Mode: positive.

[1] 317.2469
317.2470(999) "C21H33O2+ (precursor)"
105.0699(373) "C8H9+"
145.1008(331) "C11H13+"
115.0388(300)
131.0856(270) "C10H11+"
91.0543(252) "C7H7+"
119.0852(245) "C9H11+"
81.0699(235) "C6H9+"
183.1167(231)
285.2207(230) "C20H29O+"
187.1482(227) "C14H19+"
133.1009(198) "C10H13+"
117.0699(183) "C9H9+"
67.0545(173) "C5H7+"
175.1479(163) "C13H19+"
129.0697(162) "C10H9+"
173.1324(159) "C13H17+"
243.2104(155) "C18H27+"
159.1167(145) "C12H15+"
201.1274(136) "C14H17O+"
169.1013(136) "C13H13+"
161.1325(127) "C12H17+"
69.0701(125) "C5H9+"
267.2103(125) "C20H27+"
147.1166(122) "C11H15+"
95.0855(118) "C7H11+"
93.0699(117) "C7H9+"
157.1008(110) "C12H13+"
285.1870(98)
201.1634(77) "C15H21+"
257.1902(70) "C18H25O+"
107.0855(67) "C8H11+"
215.1439(63)
185.1333(63)
55.0548(61) "C4H7+"
197.1321(58)
-> The ion is C21H33O2+. Eluted at 434 s.

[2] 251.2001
125.0960(999) "C8H13O+"
251.2003(676) "C16H27O2+ (precursor)"
81.0700(568) "C6H9+"
67.0545(518) "C5H7+"
95.0855(514) "C7H11+"
109.1011(494) "C8H13+"
55.0183(414) "C3H3O+"
93.0699(403) "C7H9+"
55.0547(365) "C4H7+"
107.0855(316) "C8H11+"
121.1011(300) "C9H13+"
135.1168(289) "C10H15+"
97.1012(276) "C7H13+"
57.0704(264) "C4H9+"
233.1899(260) "C16H25O+"
79.0543(220) "C6H7+"
123.1166(205) "C9H15+"
69.0701(162) "C5H9+"
83.0857(154) "C6H11+"
85.0649(154) "C5H9O+"
191.1791(138) "C14H23+"
205.1951(124) "C15H25+"
133.1010(114) "C10H13+"
149.1324(106) "C11H17+"
149.0963(104) "C10H13O+"
83.0492(102) "C5H7O+"
215.1795(100) "C16H23+"
131.0857(91) "C10H11+"
137.0959(86) "C9H13O+"
163.1115(85) "C11H15O+"
113.0959(78) "C7H13O+"
135.0805(78) "C9H11O+"
105.0699(76) "C8H9+"
137.1319(71) "C10H17+"
153.1272(48) "C10H17O+"
111.0804(48) "C7H11O+"
-> The ion is C16H27O2+. Eluted at 430 s.

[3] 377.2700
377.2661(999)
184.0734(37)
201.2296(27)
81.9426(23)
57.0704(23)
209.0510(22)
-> No annotation. Eluted at 430 s.

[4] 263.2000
263.2001(999) "C17H27O2+ (precursor)"
71.0858(804) "C5H11+"
99.0803(734) "C6H11O+"
165.1268(360) "C11H17O+"
95.0853(338) "C7H11+"
81.0701(331) "C6H9+"
93.0698(328) "C7H9+"
107.0855(302) "C8H11+"
121.1010(259) "C9H13+"
149.0960(225) "C10H13O+"
151.1115(215) "C10H15O+"
135.1165(214) "C10H15+"
147.1167(207) "C11H15+"
79.0545(168) "C6H7+"
133.1010(163) "C10H13+"
67.0545(143) "C5H7+"
107.0489(131) "C7H7O+"
91.0540(127) "C7H7+"
83.0856(87) "C6H11+"
123.0803(83) "C8H11O+"
119.0852(78) "C9H11+"
137.0961(75) "C9H13O+"
105.0700(74) "C8H9+"
109.1011(70) "C8H13+"
161.1327(69) "C12H17+"
167.1064(67) "C10H15O2+"
125.0962(65) "C8H13O+"
245.1910(64)
163.1119(64) "C11H15O+"
131.0849(61) "C10H11+"
175.1115(59) "C12H15O+"
69.0701(57) "C5H9+"
55.0184(57) "C3H3O+"
217.1956(53) "C16H25+"
97.1013(51) "C7H13+"
149.1322(49) "C11H17+"
-> The ion is C17H27O2+. Eluted at 431 s.

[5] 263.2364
263.2365(999) "C18H31O+ (precursor)"
133.1010(989) "C10H13+"
81.0700(903) "C6H9+"
95.0854(752) "C7H11+"
147.1167(646) "C11H15+"
217.1947(631) "C16H25+"
245.2255(620) "C18H29+"
109.1010(541) "C8H13+"
93.0697(538) "C7H9+"
119.0857(524) "C9H11+"
67.0545(521) "C5H7+"
105.0698(519) "C8H9+"
121.1010(483) "C9H13+"
91.0542(466) "C7H7+"
161.1324(422) "C12H17+"
107.0856(406) "C8H11+"
69.0702(375) "C5H9+"
135.1165(316) "C10H15+"
57.0703(271) "C4H9+"
123.1166(270) "C9H15+"
79.0543(256) "C6H7+"
151.1115(218) "C10H15O+"
149.1324(211) "C11H17+"
83.0855(200) "C6H11+"
163.1479(170) "C12H19+"
55.0547(157) "C4H7+"
245.1884(154)
137.0960(101) "C9H13O+"
97.1010(94) "C7H13+"
97.0646(81) "C6H9O+"
71.0857(81) "C5H11+"
137.1324(80) "C10H17+"
99.0804(75) "C6H11O+"
189.1626(72) "C14H21+"
131.0852(67) "C10H11+"
123.0804(66) "C8H11O+"
-> The ion is C18H31O+. Likely class: Fatty Acyls. Eluted at 434 s.

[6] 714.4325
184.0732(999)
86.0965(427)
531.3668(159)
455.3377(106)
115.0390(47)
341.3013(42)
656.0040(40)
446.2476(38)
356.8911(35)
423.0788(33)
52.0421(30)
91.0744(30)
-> No confident match or formula. Eluted at 433 s.

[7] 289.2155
289.2156(999) "C19H29O2+ (precursor)"
257.1896(375) "C18H25O+"
145.1008(366) "C11H13+"
215.1791(330) "C16H23+"
133.1009(246) "C10H13+"
159.1170(238) "C12H15+"
119.0853(237) "C9H11+"
105.0698(214) "C8H9+"
147.1167(199) "C11H15+"
239.1799(197) "C18H23+"
131.0850(194) "C10H11+"
173.1328(164) "C13H17+"
187.1118(162) "C13H15O+"
117.0698(144) "C9H9+"
161.1326(139) "C12H17+"
91.0540(127) "C7H7+"
229.1947(121) "C17H25+"
95.0854(118) "C7H11+"
169.1010(117)
201.1267(113) "C14H17O+"
81.0700(106) "C6H9+"
69.0701(85) "C5H9+"
183.1160(54)
213.1633(52) "C16H21+"
90.9764(52)
157.1011(52) "C12H13+"
121.1010(45) "C9H13+"
83.0854(43) "C6H11+"
107.0856(40) "C8H11+"
55.0547(40) "C4H7+"
197.1329(39)
135.1165(35) "C10H15+"
149.0969(33) "C10H13O+"
93.0701(32) "C7H9+"
141.0701(32) "C11H9+"
79.0544(31) "C6H7+"
-> The ion is C19H29O2+. Eluted at 429 s.

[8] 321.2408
321.2403(999) "C20H33O3+ (precursor)"
109.0645(119) "C7H9O+"
81.0700(117) "C6H9+"
95.0853(72) "C7H11+"
165.1274(70) "C11H17O+"
93.0697(55) "C7H9+"
289.2168(43) "C19H29O2+"
69.0700(43) "C5H9+"
67.0545(34) "C5H7+"
123.1167(34) "C9H15+"
172.1009(33)
130.0420(31) "C9H6O+•"
280.3311(31)
107.0858(30) "C8H11+"
244.9593(28)
114.1295(27)
81.8718(25)
-> The ion is C20H33O3+. Eluted at 433 s.

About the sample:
Organism: Mus musculus
Mass spectrometer: Q Exactive
Preparation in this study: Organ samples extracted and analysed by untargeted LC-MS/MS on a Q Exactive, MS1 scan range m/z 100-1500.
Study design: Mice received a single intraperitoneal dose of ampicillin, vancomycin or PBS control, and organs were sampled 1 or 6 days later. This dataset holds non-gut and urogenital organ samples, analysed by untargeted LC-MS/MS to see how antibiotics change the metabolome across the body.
Sex: female
Project: ABX 3D Mouse Plates 22-28
Accession: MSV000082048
